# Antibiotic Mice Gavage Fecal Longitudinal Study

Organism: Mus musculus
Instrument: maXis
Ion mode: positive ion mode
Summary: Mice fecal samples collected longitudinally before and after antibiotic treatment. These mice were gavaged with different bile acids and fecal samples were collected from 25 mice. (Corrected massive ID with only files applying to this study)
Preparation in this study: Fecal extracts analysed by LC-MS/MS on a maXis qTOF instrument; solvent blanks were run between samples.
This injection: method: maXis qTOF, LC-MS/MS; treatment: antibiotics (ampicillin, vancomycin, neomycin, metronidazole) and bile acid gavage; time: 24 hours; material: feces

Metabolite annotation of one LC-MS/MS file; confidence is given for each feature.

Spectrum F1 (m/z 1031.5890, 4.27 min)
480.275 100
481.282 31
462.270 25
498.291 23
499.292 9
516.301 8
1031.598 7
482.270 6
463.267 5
Composition C52H91N2O14S2+; not identified further. Likely class: Steroids and steroid derivatives. Confidence 1.00.
Ranked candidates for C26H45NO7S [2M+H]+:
  taurohyocholic acid, CC(CCC(=O)NCCS(=O)(=O)O)C1CCC2C3C(O)C(O)C4CC(O)CCC4(C)C3CCC12C (30%)
  other (70%)

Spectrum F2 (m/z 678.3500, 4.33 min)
462.266 100
337.252 35 C24H33O+
463.269 24
480.277 10
319.241 10 C24H31+
464.268 7
338.255 7
208.063 7 C7H14NO4S+
126.022 6 C2H8NO3S+
227.141 6
481.282 5
213.161 4
352.157 3
C32H56NO12S+; most likely C32H55NO12S as [M+H]+. No structure assigned. Likely class: Steroids and steroid derivatives. Confidence 0.95.
Ranked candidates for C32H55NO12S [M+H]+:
  CC(CCC(=O)NCCS(=O)(=O)O)C1CCC2C3C(O)CC4CC(OC5OC(CO)C(O)C(O)C5O)CCC4(C)C3CC(O)C12C (43%)
  other (57%)

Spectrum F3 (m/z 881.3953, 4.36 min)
441.202 100 C24H29N2O6+
265.154 70 C14H21N2O3+
177.054 61 C10H9O3+
442.205 25
266.157 11
291.134 11 C15H19N2O4+
178.058 7
443.207 4
Composition C48H57N4O12+; not identified further. Confidence 0.97.

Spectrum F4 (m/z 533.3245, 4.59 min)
462.267 100 C26H40NO4S+
337.251 40
463.275 30
227.142 22 C16H19O+
126.024 20 C5H6N2S+•
199.147 20 C15H19+
208.062 16 C13H8N2O+•
338.251 15
209.133 13 C16H17+
319.238 13 C19H31N2O2+
464.264 13
213.160 10 C11H21N2O2+
175.147 9
162.134 9
Level 3: C26H45NO7S | [M+NH4]+ | Taurocholic acid or isomer | CC(CCC(=O)NCCS(=O)(=O)O)C1CCC2C3C(O)CC4CC(O)CCC4(C)C3CC(O)C12C. Class: Lipids and lipid-like molecules > Steroids and steroid derivatives.

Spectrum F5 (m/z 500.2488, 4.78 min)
151.074 100 C9H11O2+
191.107 33 C12H15O2+
141.020 21
175.075 18 C11H11O2+
152.079 12
289.178 11 C18H25O3+
177.090 9 C11H13O2+
271.168 6 C18H23O2+
261.186 6 C17H25O2+
372.192 6
327.108 5 C15H19O8+
163.076 5 C10H11O2+
218.087 5
147.115 4
Composition C24H38NO10+; not identified further. Confidence 0.99.

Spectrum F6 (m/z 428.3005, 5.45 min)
85.028 100 C4H5O2+
428.302 34 C23H42NO6+ (precursor)
107.086 26 C8H11+
249.180 25
133.100 24 C10H13+
137.095 20 C9H13O+
151.113 17
119.086 16 C9H11+
144.102 15 C7H14NO2+
171.118 15 C13H15+
95.088 14
145.101 14 C11H13+
135.117 14 C10H15+
213.168 13
acylcarnitine; CAR 16:2;O2; C23H41NO6; [M+H]+. Only the carbons, unsaturation and extra oxygens of the chain are known.

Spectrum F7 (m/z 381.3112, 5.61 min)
151.075 100 C9H11O2+
163.075 70 C10H11O2+
346.274 67 C22H36NO2+
135.080 49 C9H11O+
275.201 41
165.091 38 C10H13O2+
177.091 28 C11H13O2+
123.082 26
363.301 26 C22H39N2O2+
145.101 25 C11H13+
149.095 24 C10H13O+
105.070 22 C8H9+
147.084 18
347.278 18
Ion formula probably C22H41N2O3+. Confidence 0.55.

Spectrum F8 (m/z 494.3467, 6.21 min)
123.044 100 C7H7O2+
333.242 69 C21H33O3+
184.075 65 C12H10NO+
85.029 40
494.348 37 C28H48NO6+ (precursor)
120.081 23 C8H10N+
144.102 13 C7H14NO2+
219.149 12
435.275 9 C25H39O6+
305.248 9 C20H33O2+
147.046 9
247.127 8
199.139 8
149.135 8
acylcarnitine; CAR 21:4;O2; C28H47NO6; [M+H]+. The places of the oxygens and of any double bond are not determined.

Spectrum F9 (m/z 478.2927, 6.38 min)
337.274 100 C21H37O3+
308.295 49 C20H38NO+
306.277 34
338.279 22
98.985 17 H4O4P+
95.087 17
184.075 15 C12H10NO+
307.282 15
309.296 15
121.098 12
104.106 12
109.101 11 C8H13+
93.070 10 C7H9+
173.021 8 C3H10O6P+
Composition C23H45NO7P+; not identified further. Likely class: Glycerophospholipids. Confidence 1.00.

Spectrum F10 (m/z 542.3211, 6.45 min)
483.250 100 C23H41NaO7P+
104.107 57 C5H14NO+
146.981 37 C2H5NaO4P+
484.251 31
184.073 18
337.273 15 C21H37O3+
542.324 14 C26H50NNaO7P+ (precursor)
86.097 7 C5H12N+
338.280 6
485.260 6 C23H43NaO7P+
C26H50NNaO7P+; most likely C26H50NO7P as [M+Na]+. No structure assigned. Likely class: Glycerophospholipids. Confidence 0.98.

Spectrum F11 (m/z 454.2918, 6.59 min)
313.272 100 C19H37O3+
282.279 27 C18H36NO+
314.274 20
155.009 12
109.103 8
283.257 6
283.277 5
239.236 5 C16H31O+
315.286 5
119.090 4
123.122 4
83.088 4
105.069 4
137.088 4
[M+H]+ of LPE 16:0, C21H44NO7P (rule-based lipid annotation). The spectrum gives chain length, not branching or attachment site.

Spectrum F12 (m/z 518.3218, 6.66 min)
459.247 100 C21H41NaO7P+
104.107 46 C5H14NO+
184.074 33
313.273 33 C19H37O3+
146.982 28 C2H5NaO4P+
460.256 16
314.278 10
518.322 6 C24H50NNaO7P+ (precursor)
461.264 3
137.002 3
240.080 3
Tentative: LPC 16:0 (C24H50NO7P, [M+Na]+). The spectrum gives chain length, not branching or attachment site. Class: lysophosphatidylcholine.
